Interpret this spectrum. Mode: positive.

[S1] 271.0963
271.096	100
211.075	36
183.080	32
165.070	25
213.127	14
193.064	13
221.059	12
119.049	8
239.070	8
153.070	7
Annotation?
C16H15O4+; most likely C16H14O4 as [M+H]+. No structure assigned. Observed at 4.6 min.
Assigned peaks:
- 271.096: C16H15O4+ precursor
- 239.070: C15H11O3+ (CH4O lost)
- 221.059: C15H9O2+ (CH6O2 lost)
- 211.075: C14H11O2+ (C2H4O2 lost)
- 193.064: C14H9O+ (C2H6O3 lost)
- 183.080: C13H11O+ (C3H4O3 lost)
- 165.070: C13H9+
- 153.070: C12H9+
- 119.049: C8H7O+
Possible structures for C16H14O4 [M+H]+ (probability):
- COc1cc(C=Cc2ccc(O)c(C=O)c2)ccc1O (0.06)
- COc1cc(C=Cc2ccc(O)cc2)cc(C=O)c1O (in silico) (0.05)
- none of these (0.89)

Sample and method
Source given for the study: built environment
MS platform: Q Exactive
Preparation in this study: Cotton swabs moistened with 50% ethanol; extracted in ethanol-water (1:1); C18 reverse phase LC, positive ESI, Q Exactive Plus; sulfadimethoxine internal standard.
Run details: method: C18 positive ESI Q Exactive Plus; material: linoleum surface swab; setting: office building; extract: 50% ethanol; surface location: floor_addIfOfficeOrLab
Dataset: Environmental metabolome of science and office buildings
